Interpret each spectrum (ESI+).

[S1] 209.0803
1) 149.0588 -> I=999 [C9H9O2+ loss of C2H4O2]
2) 104.0565 -> I=105
3) 147.0426 -> I=100 [C9H7O2+ loss of C2H6O2]
4) 148.9392 -> I=90
5) 84.9603 -> I=81
6) 186.7858 -> I=71
ID: Composition C11H13O4+; not identified further. Confidence 0.92. tR 1.4 min.

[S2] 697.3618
1) 697.3604 -> I=999 [C38H46FN8O4+ precursor]
2) 120.0798 -> I=155 [C8H10N+]
3) 194.0464 -> I=53
4) 115.0357 -> I=51
5) 138.0872 -> I=51 [C3H12N3O3+]
6) 136.0853 -> I=49
7) 319.0558 -> I=49
8) 177.1156 -> I=47
9) 245.1392 -> I=45
10) 266.0791 -> I=44
11) 287.0879 -> I=44
12) 380.1273 -> I=44
13) 694.3448 -> I=44
14) 187.0298 -> I=43
15) 86.0986 -> I=41
16) 304.1435 -> I=41
17) 330.1726 -> I=41
18) 371.1975 -> I=41
19) 397.2004 -> I=41
20) 533.5937 -> I=41
21) 690.9719 -> I=41
22) 180.0982 -> I=40
ID: Formula only (level 4): C38H45FN8O4, [M+H]+. tR 2.6 min.

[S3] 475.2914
1) 229.1537 -> I=999 [C11H21N2O3+]
2) 120.0805 -> I=245 [C8H10N+]
3) 247.1432 -> I=188 [C14H19N2O2+]
4) 230.1602 -> I=145
5) 376.2231 -> I=88
6) 219.1487 -> I=81 [C13H19N2O+]
7) 472.7607 -> I=67
8) 475.2971 -> I=64
9) 472.2457 -> I=59
10) 261.1639 -> I=54 [C20H21+]
11) 325.1189 -> I=42
12) 132.1017 -> I=37
13) 386.7115 -> I=34
14) 128.0727 -> I=33
15) 301.1467 -> I=31
16) 140.0791 -> I=30
17) 473.2525 -> I=29
18) 83.0480 -> I=28
19) 280.3016 -> I=28
20) 427.1905 -> I=28
21) 174.1146 -> I=27
22) 172.0132 -> I=27
ID: C25H39N4O5+; most likely C25H38N4O5 as [M+H]+. No structure assigned. Confidence 0.94. tR 2.7 min.
Chance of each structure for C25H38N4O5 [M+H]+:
CCC(C)C(NC(=O)C1CCCN1C(=O)C(Cc1ccccc1)NC(=O)C(N)C(C)C)C(=O)O (in silico) 12%
CC(C)CC(NC(=O)C1CCCN1C(=O)C(Cc1ccccc1)NC(=O)C(N)C(C)C)C(=O)O (in silico) 5%
other 83%

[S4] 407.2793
1) 353.2471 -> I=999 [C24H33O2+ loss of 3 H2O]
2) 371.2584 -> I=578 [C24H35O3+ loss of 2 H2O]
3) 343.2636 -> I=436 [C23H35O2+ loss of CH2O2 + H2O]
4) 389.2688 -> I=341 [C24H37O4+ loss of H2O]
5) 325.2567 -> I=262
6) 335.2334 -> I=236
7) 169.0977 -> I=201
8) 145.1028 -> I=197
9) 307.2392 -> I=148 [C23H31+]
10) 213.1621 -> I=147 [C16H21+]
11) 183.1162 -> I=144 [C14H15+]
12) 159.1157 -> I=129 [C12H15+]
13) 147.1148 -> I=125
14) 354.2519 -> I=125
15) 231.1694 -> I=119
16) 107.0845 -> I=118 [C8H11+]
17) 93.0675 -> I=114
18) 173.1332 -> I=105
19) 211.1569 -> I=99
20) 245.1544 -> I=99
21) 372.2617 -> I=97
22) 390.2772 -> I=90
ID: Composition C24H39O5+; not identified further. Likely class: Steroids and steroid derivatives. Confidence 1.00. tR 2.9 min.

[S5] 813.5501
1) 389.2685 -> I=999 [C24H37O4+]
2) 407.2779 -> I=975 [C24H39O5+]
3) 353.2462 -> I=832 [C24H33O2+]
4) 371.2606 -> I=415
5) 354.2501 -> I=318
6) 307.2397 -> I=278 [C23H31+]
7) 408.2798 -> I=274
8) 325.2525 -> I=258 [C23H33O+]
9) 390.2720 -> I=225
10) 335.2352 -> I=196 [C24H31O+]
11) 243.1351 -> I=190
12) 213.1614 -> I=131
13) 199.1456 -> I=126
14) 159.1166 -> I=108 [C12H15+]
15) 245.1573 -> I=103
16) 308.2437 -> I=101
17) 295.1996 -> I=98
18) 145.1002 -> I=97 [C11H13+]
19) 197.1310 -> I=84 [C15H17+]
20) 191.1036 -> I=82
21) 317.2232 -> I=82
22) 121.1007 -> I=80 [C9H13+]
ID: Composition C48H77O10+; not identified further. Likely class: Steroids and steroid derivatives. Confidence 1.00. tR 3.0 min.

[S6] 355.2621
1) 355.2614 -> I=999 [C24H35O2+ precursor]
2) 213.1639 -> I=135 [C16H21+]
3) 145.0992 -> I=122
4) 159.1154 -> I=94 [C12H15+]
5) 95.0850 -> I=93 [C7H11+]
6) 107.0842 -> I=83 [C8H11+]
7) 119.0848 -> I=80 [C9H11+]
8) 157.0993 -> I=71
9) 161.1312 -> I=70 [C12H17+]
10) 185.1321 -> I=68 [C14H17+]
11) 121.0996 -> I=64
12) 105.0693 -> I=59 [C8H9+]
13) 211.1465 -> I=54 [C16H19+]
14) 101.0594 -> I=54 [C5H9O2+]
15) 131.0863 -> I=51
16) 147.1153 -> I=51 [C11H15+]
17) 143.0840 -> I=50
18) 225.1591 -> I=50
19) 109.0980 -> I=49
20) 241.1972 -> I=49
21) 135.1167 -> I=47 [C10H15+]
22) 201.1658 -> I=44
ID: Composition C24H35O2+; not identified further. Likely class: Steroids and steroid derivatives. Confidence 0.99. tR 3.1 min.

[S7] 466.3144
1) 412.2834 -> I=999 [C26H38NO3+ loss of 3 H2O]
2) 337.2545 -> I=371
3) 145.1027 -> I=207
4) 430.2961 -> I=195 [C26H40NO4+ loss of 2 H2O]
5) 227.1796 -> I=186 [C17H23+]
6) 170.1037 -> I=164
7) 253.1924 -> I=161
8) 319.2404 -> I=152 [C24H31+]
9) 281.1880 -> I=148
10) 227.1340 -> I=133
11) 215.1795 -> I=124 [C16H23+]
12) 223.1393 -> I=121
13) 249.1685 -> I=121 [C12H25O5+]
14) 95.0469 -> I=118
15) 158.0871 -> I=114
16) 198.0797 -> I=114
17) 407.2247 -> I=111
18) 395.2758 -> I=108 [C23H39O5+ loss of C3H5NO]
19) 281.2301 -> I=105
20) 95.0828 -> I=102
21) 227.0987 -> I=102
22) 171.1257 -> I=99
ID: Composition C26H44NO6+; not identified further. Confidence 0.99. tR 3.2 min.

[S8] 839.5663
1) 431.2782 -> I=999 [C26H39O5+]
2) 449.2878 -> I=173
3) 432.2787 -> I=142
4) 430.3001 -> I=57
5) 373.2742 -> I=44 [C24H37O3+]
6) 355.2670 -> I=41
7) 429.2528 -> I=33
8) 433.2313 -> I=29
9) 433.2890 -> I=28
10) 431.1999 -> I=26
11) 374.2696 -> I=23
12) 817.0726 -> I=23
13) 273.0800 -> I=21
14) 483.2558 -> I=21
15) 148.0657 -> I=21
16) 450.2861 -> I=21
ID: Composition C48H80NaO10+; not identified further. Likely class: Steroids and steroid derivatives. Confidence 1.00. tR 3.2 min.

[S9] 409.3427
1) 84.0801 -> I=999 [C5H10N+]
2) 409.3434 -> I=659 [C24H45N2O3+ precursor]
3) 346.3134 -> I=444
4) 109.1118 -> I=166
5) 121.0979 -> I=166
6) 147.1155 -> I=162 [C11H15+]
7) 130.9971 -> I=143
8) 127.1145 -> I=135
9) 108.0425 -> I=112
10) 130.0864 -> I=104 [C6H12NO2+]
11) 85.0850 -> I=96
12) 257.0449 -> I=96
13) 151.0584 -> I=89
14) 135.1183 -> I=85
15) 289.2148 -> I=85
16) 120.9975 -> I=81
17) 255.0862 -> I=81
18) 99.0784 -> I=77
19) 177.0883 -> I=73
20) 149.0663 -> I=69
21) 213.0193 -> I=62
22) 390.2712 -> I=58
ID: C24H45N2O3+; most likely C24H44N2O3 as [M+H]+. No structure assigned. Confidence 0.97. tR 4.5 min.

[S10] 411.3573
1) 411.3563 -> I=999 [C24H47N2O3+ precursor]
2) 84.0797 -> I=292 [C5H10N+]
3) 348.3273 -> I=111
4) 147.1067 -> I=60
5) 130.0858 -> I=59 [C6H12NO2+]
6) 148.1173 -> I=27
7) 349.3293 -> I=26
8) 126.0215 -> I=26
9) 209.1514 -> I=24
10) 137.1315 -> I=23 [C10H17+]
11) 291.0836 -> I=23
12) 203.1805 -> I=21
13) 299.1008 -> I=21
14) 396.7003 -> I=20
15) 178.0749 -> I=19
16) 319.2471 -> I=19
17) 184.1210 -> I=18
18) 339.1769 -> I=18
19) 223.0540 -> I=18
20) 351.1514 -> I=18
21) 379.6821 -> I=18
22) 338.2891 -> I=17
ID: C24H47N2O3+; most likely C24H46N2O3 as [M+H]+. No structure assigned. Likely class: Carboxylic acids and derivatives. Confidence 0.98. tR 4.9 min.

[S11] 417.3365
1) 137.0583 -> I=999 [C8H9O2+]
2) 417.3346 -> I=508 [C27H45O3+ precursor]
3) 207.1014 -> I=322 [C12H15O3+]
4) 177.0869 -> I=226
5) 81.0673 -> I=154
6) 83.0851 -> I=114 [C6H11+]
7) 151.0735 -> I=105
8) 138.0588 -> I=102
9) 297.2785 -> I=95 [C19H37O2+]
10) 123.1188 -> I=79
11) 109.0593 -> I=74
12) 399.3263 -> I=68 [C27H43O2+ loss of H2O]
13) 177.1136 -> I=60
14) 181.1307 -> I=60
15) 197.0997 -> I=60
16) 95.0905 -> I=56
17) 111.0790 -> I=56
18) 121.1014 -> I=56 [C9H13+]
19) 357.2260 -> I=53
20) 191.1233 -> I=51
21) 137.1233 -> I=49
22) 209.1841 -> I=49
ID: Composition C27H45O3+; not identified further. Confidence 0.91. tR 5.5 min.

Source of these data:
Source: Homo sapiens
Mass spectrometer: maXis
Method: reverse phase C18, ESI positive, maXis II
Material: feces
Clinical group: healthy
Extract: methanol-water (1:1)
Data set: twin study
Tags: fecal, NAFLD, twins
